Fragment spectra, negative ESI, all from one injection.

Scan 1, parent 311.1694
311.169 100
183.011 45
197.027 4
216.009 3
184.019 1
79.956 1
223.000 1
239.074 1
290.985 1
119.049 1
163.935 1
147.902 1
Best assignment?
Ion C17H27O3S-, likely [M-H]- of C17H28O3S; structure open. Likely class: Benzene and substituted derivatives. (p = 0.98). RT 1131 s. Collision energy 40.
Chance of each structure for C17H28O3S [M-H]-: 0.13 4-undecan-3-ylbenzenesulfonic acid, CCCCCCCCC(CC)c1ccc(S(=O)(=O)O)cc1 | 0.11 4-undecan-6-ylbenzenesulfonic acid, CCCCCC(CCCCC)c1ccc(S(=O)(=O)O)cc1 | 0.07 C11-LAS, CCCCCCC(CCCC)c1ccc(S(=O)(=O)O)cc1 | 0.07 4-undecan-2-ylbenzenesulfonic acid, CCCCCCCCCC(C)c1ccc(S(=O)(=O)O)cc1 | 0.62 other
Fragment ions: m/z 183.011 C8H7O3S- | m/z 197.027 C9H9O3S- | m/z 311.169 precursor

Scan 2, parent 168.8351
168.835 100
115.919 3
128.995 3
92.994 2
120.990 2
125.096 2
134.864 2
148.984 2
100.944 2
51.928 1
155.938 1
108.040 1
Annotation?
Unassigned. RT 1015 s. Collision energy 40.

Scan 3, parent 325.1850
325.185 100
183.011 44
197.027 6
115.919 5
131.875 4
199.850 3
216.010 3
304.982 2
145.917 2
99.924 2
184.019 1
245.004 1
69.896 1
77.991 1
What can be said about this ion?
Ion C18H29O3S-, likely [M-H]- of C18H30O3S; structure open. Likely class: Benzene and substituted derivatives. (p = 0.97). RT 1006 s. Collision energy 40.
Chance of each structure for C18H30O3S [M-H]-: 0.17 4-dodecan-3-ylbenzenesulfonic acid, CCCCCCCCCC(CC)c1ccc(S(=O)(=O)O)cc1 | 0.07 4-dodecan-6-ylbenzenesulfonic acid, CCCCCCC(CCCCC)c1ccc(S(=O)(=O)O)cc1 | 0.05 3-dodecan-3-ylbenzenesulfonic acid, CCCCCCCCCC(CC)c1cccc(S(=O)(=O)O)c1 | 0.05 4-dodecan-2-ylbenzenesulfonic acid, CCCCCCCCCCC(C)c1ccc(S(=O)(=O)O)cc1 | 0.66 other
Fragment ions: m/z 183.011 C8H7O3S- | m/z 197.027 C9H9O3S- | m/z 325.185 precursor

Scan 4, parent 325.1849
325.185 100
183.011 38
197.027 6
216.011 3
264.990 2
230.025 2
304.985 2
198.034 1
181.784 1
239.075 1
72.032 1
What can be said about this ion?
Ion C18H29O3S-, likely [M-H]- of C18H30O3S; structure open. Likely class: Benzene and substituted derivatives. (p = 0.97). RT 908 s. Collision energy 40.
Chance of each structure for C18H30O3S [M-H]-: 0.14 4-dodecan-3-ylbenzenesulfonic acid, CCCCCCCCCC(CC)c1ccc(S(=O)(=O)O)cc1 | 0.07 4-dodecan-6-ylbenzenesulfonic acid, CCCCCCC(CCCCC)c1ccc(S(=O)(=O)O)cc1 | 0.05 3-dodecan-3-ylbenzenesulfonic acid, CCCCCCCCCC(CC)c1cccc(S(=O)(=O)O)c1 | 0.05 4-dodecan-2-ylbenzenesulfonic acid, CCCCCCCCCCC(C)c1ccc(S(=O)(=O)O)cc1 | 0.69 other
Fragment ions: m/z 183.011 C8H7O3S- | m/z 197.027 C9H9O3S- | m/z 325.185 precursor

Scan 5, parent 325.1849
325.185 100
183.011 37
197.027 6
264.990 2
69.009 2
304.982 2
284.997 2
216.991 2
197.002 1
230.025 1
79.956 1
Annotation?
Ion C18H29O3S-, likely [M-H]- of C18H30O3S; structure open. Likely class: Benzene and substituted derivatives. (p = 0.96). RT 892 s. Collision energy 40.
Chance of each structure for C18H30O3S [M-H]-: 0.14 4-dodecan-3-ylbenzenesulfonic acid, CCCCCCCCCC(CC)c1ccc(S(=O)(=O)O)cc1 | 0.07 4-dodecan-6-ylbenzenesulfonic acid, CCCCCCC(CCCCC)c1ccc(S(=O)(=O)O)cc1 | 0.05 3-dodecan-3-ylbenzenesulfonic acid, CCCCCCCCCC(CC)c1cccc(S(=O)(=O)O)c1 | 0.05 4-dodecan-2-ylbenzenesulfonic acid, CCCCCCCCCCC(C)c1ccc(S(=O)(=O)O)cc1 | 0.69 other
Fragment ions: m/z 183.011 C8H7O3S- | m/z 197.027 C9H9O3S- | m/z 325.185 precursor

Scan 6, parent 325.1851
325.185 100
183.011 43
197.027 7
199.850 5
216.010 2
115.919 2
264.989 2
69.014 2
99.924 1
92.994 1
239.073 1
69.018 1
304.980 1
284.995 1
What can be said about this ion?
Ion C18H29O3S-, likely [M-H]- of C18H30O3S; structure open. Likely class: Benzene and substituted derivatives. (p = 0.96). RT 1069 s. Collision energy 40.
Chance of each structure for C18H30O3S [M-H]-: 0.17 4-dodecan-3-ylbenzenesulfonic acid, CCCCCCCCCC(CC)c1ccc(S(=O)(=O)O)cc1 | 0.07 4-dodecan-6-ylbenzenesulfonic acid, CCCCCCC(CCCCC)c1ccc(S(=O)(=O)O)cc1 | 0.05 3-dodecan-3-ylbenzenesulfonic acid, CCCCCCCCCC(CC)c1cccc(S(=O)(=O)O)c1 | 0.05 4-dodecan-2-ylbenzenesulfonic acid, CCCCCCCCCCC(C)c1ccc(S(=O)(=O)O)cc1 | 0.66 other
Fragment ions: m/z 183.011 C8H7O3S- | m/z 197.027 C9H9O3S- | m/z 325.185 precursor

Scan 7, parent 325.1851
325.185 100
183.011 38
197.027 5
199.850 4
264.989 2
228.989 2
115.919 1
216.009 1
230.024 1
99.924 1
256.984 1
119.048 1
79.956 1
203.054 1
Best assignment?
Ion C18H29O3S-, likely [M-H]- of C18H30O3S; structure open. Likely class: Benzene and substituted derivatives. (p = 0.98). RT 1084 s. Collision energy 40.
Chance of each structure for C18H30O3S [M-H]-: 0.17 4-dodecan-3-ylbenzenesulfonic acid, CCCCCCCCCC(CC)c1ccc(S(=O)(=O)O)cc1 | 0.07 4-dodecan-6-ylbenzenesulfonic acid, CCCCCCC(CCCCC)c1ccc(S(=O)(=O)O)cc1 | 0.05 3-dodecan-3-ylbenzenesulfonic acid, CCCCCCCCCC(CC)c1cccc(S(=O)(=O)O)c1 | 0.05 4-dodecan-2-ylbenzenesulfonic acid, CCCCCCCCCCC(C)c1ccc(S(=O)(=O)O)cc1 | 0.66 other
Fragment ions: m/z 183.011 C8H7O3S- | m/z 197.027 C9H9O3S- | m/z 325.185 precursor

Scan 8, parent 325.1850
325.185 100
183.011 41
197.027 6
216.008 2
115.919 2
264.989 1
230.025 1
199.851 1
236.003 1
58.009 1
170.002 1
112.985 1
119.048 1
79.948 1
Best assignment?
Ion C18H29O3S-, likely [M-H]- of C18H30O3S; structure open. Likely class: Benzene and substituted derivatives. (p = 0.98). RT 990 s. Collision energy 40.
Chance of each structure for C18H30O3S [M-H]-: 0.17 4-dodecan-3-ylbenzenesulfonic acid, CCCCCCCCCC(CC)c1ccc(S(=O)(=O)O)cc1 | 0.07 4-dodecan-6-ylbenzenesulfonic acid, CCCCCCC(CCCCC)c1ccc(S(=O)(=O)O)cc1 | 0.05 3-dodecan-3-ylbenzenesulfonic acid, CCCCCCCCCC(CC)c1cccc(S(=O)(=O)O)c1 | 0.05 4-dodecan-2-ylbenzenesulfonic acid, CCCCCCCCCCC(C)c1ccc(S(=O)(=O)O)cc1 | 0.66 other
Fragment ions: m/z 183.011 C8H7O3S- | m/z 197.027 C9H9O3S- | m/z 325.185 precursor

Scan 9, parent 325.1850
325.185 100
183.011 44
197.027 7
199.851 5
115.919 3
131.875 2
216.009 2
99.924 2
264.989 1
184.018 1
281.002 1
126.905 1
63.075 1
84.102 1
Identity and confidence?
Ion C18H29O3S-, likely [M-H]- of C18H30O3S; structure open. Likely class: Benzene and substituted derivatives. (p = 0.97). RT 1037 s. Collision energy 40.
Chance of each structure for C18H30O3S [M-H]-: 0.17 4-dodecan-3-ylbenzenesulfonic acid, CCCCCCCCCC(CC)c1ccc(S(=O)(=O)O)cc1 | 0.07 4-dodecan-6-ylbenzenesulfonic acid, CCCCCCC(CCCCC)c1ccc(S(=O)(=O)O)cc1 | 0.05 3-dodecan-3-ylbenzenesulfonic acid, CCCCCCCCCC(CC)c1cccc(S(=O)(=O)O)c1 | 0.05 4-dodecan-2-ylbenzenesulfonic acid, CCCCCCCCCCC(C)c1ccc(S(=O)(=O)O)cc1 | 0.66 other
Fragment ions: m/z 183.011 C8H7O3S- | m/z 197.027 C9H9O3S- | m/z 325.185 precursor

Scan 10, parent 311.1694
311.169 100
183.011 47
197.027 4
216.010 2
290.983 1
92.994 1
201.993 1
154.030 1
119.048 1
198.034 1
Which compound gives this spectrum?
Ion C17H27O3S-, likely [M-H]- of C17H28O3S; structure open. Likely class: Benzene and substituted derivatives. (p = 0.97). RT 1100 s. Collision energy 40.
Chance of each structure for C17H28O3S [M-H]-: 0.13 4-undecan-3-ylbenzenesulfonic acid, CCCCCCCCC(CC)c1ccc(S(=O)(=O)O)cc1 | 0.11 4-undecan-6-ylbenzenesulfonic acid, CCCCCC(CCCCC)c1ccc(S(=O)(=O)O)cc1 | 0.07 C11-LAS, CCCCCCC(CCCC)c1ccc(S(=O)(=O)O)cc1 | 0.07 4-undecan-2-ylbenzenesulfonic acid, CCCCCCCCCC(C)c1ccc(S(=O)(=O)O)cc1 | 0.62 other
Fragment ions: m/z 183.011 C8H7O3S- | m/z 197.027 C9H9O3S- | m/z 311.169 precursor

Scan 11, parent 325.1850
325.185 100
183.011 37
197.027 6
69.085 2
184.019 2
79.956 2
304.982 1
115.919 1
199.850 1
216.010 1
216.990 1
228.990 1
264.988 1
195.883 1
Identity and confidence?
Ion C18H29O3S-, likely [M-H]- of C18H30O3S; structure open. Likely class: Benzene and substituted derivatives. (p = 0.97). RT 1100 s. Collision energy 40.
Chance of each structure for C18H30O3S [M-H]-: 0.17 4-dodecan-3-ylbenzenesulfonic acid, CCCCCCCCCC(CC)c1ccc(S(=O)(=O)O)cc1 | 0.07 4-dodecan-6-ylbenzenesulfonic acid, CCCCCCC(CCCCC)c1ccc(S(=O)(=O)O)cc1 | 0.05 3-dodecan-3-ylbenzenesulfonic acid, CCCCCCCCCC(CC)c1cccc(S(=O)(=O)O)c1 | 0.05 4-dodecan-2-ylbenzenesulfonic acid, CCCCCCCCCCC(C)c1ccc(S(=O)(=O)O)cc1 | 0.66 other
Fragment ions: m/z 183.011 C8H7O3S- | m/z 197.027 C9H9O3S- | m/z 325.185 precursor

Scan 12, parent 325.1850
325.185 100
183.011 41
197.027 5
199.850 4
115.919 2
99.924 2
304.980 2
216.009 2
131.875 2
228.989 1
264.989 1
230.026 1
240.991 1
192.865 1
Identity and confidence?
Ion C18H29O3S-, likely [M-H]- of C18H30O3S; structure open. Likely class: Benzene and substituted derivatives. (p = 0.96). RT 1053 s. Collision energy 40.
Chance of each structure for C18H30O3S [M-H]-: 0.17 4-dodecan-3-ylbenzenesulfonic acid, CCCCCCCCCC(CC)c1ccc(S(=O)(=O)O)cc1 | 0.07 4-dodecan-6-ylbenzenesulfonic acid, CCCCCCC(CCCCC)c1ccc(S(=O)(=O)O)cc1 | 0.05 3-dodecan-3-ylbenzenesulfonic acid, CCCCCCCCCC(CC)c1cccc(S(=O)(=O)O)c1 | 0.05 4-dodecan-2-ylbenzenesulfonic acid, CCCCCCCCCCC(C)c1ccc(S(=O)(=O)O)cc1 | 0.66 other
Fragment ions: m/z 183.011 C8H7O3S- | m/z 197.027 C9H9O3S- | m/z 325.185 precursor

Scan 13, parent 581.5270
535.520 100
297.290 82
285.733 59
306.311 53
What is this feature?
The ion is C35H69N2O4-. Likely class: Fatty Acyls. (p = 0.95). RT 847 s. Collision energy 40.
Fragment ions: m/z 297.290 C18H37N2O- | m/z 535.520 C34H67N2O2- (loss of CH2O2)

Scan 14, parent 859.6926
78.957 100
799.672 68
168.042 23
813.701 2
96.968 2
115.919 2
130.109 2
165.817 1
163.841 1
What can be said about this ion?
SM 42:1;O2, C47H95N2O6P, [M+HCOO]-; sphingomyelin by its class-specific fragments. RT 870 s. Collision energy 40.
Fragment ions: m/z 168.042 C4H11NO4P-

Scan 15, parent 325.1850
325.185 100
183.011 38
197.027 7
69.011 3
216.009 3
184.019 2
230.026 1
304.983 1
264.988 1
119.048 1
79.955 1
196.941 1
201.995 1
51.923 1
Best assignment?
Ion C18H29O3S-, likely [M-H]- of C18H30O3S; structure open. Likely class: Benzene and substituted derivatives. (p = 0.98). RT 959 s. Collision energy 40.
Chance of each structure for C18H30O3S [M-H]-: 0.14 4-dodecan-3-ylbenzenesulfonic acid, CCCCCCCCCC(CC)c1ccc(S(=O)(=O)O)cc1 | 0.07 4-dodecan-6-ylbenzenesulfonic acid, CCCCCCC(CCCCC)c1ccc(S(=O)(=O)O)cc1 | 0.05 3-dodecan-3-ylbenzenesulfonic acid, CCCCCCCCCC(CC)c1cccc(S(=O)(=O)O)c1 | 0.05 4-dodecan-2-ylbenzenesulfonic acid, CCCCCCCCCCC(C)c1ccc(S(=O)(=O)O)cc1 | 0.69 other
Fragment ions: m/z 183.011 C8H7O3S- | m/z 197.027 C9H9O3S- | m/z 325.185 precursor

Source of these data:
Organism or sample type: Mus musculus
MS platform: Thermo Q Exactive Plus Orbitrap
Run details: time: 2 weeks post-surgery; material: heart; genotype: Fgf21 floxed control (wild type); treatment: transverse aortic constriction; method: negative ion mode, reversed phase C18; sample source: Heart
Dataset: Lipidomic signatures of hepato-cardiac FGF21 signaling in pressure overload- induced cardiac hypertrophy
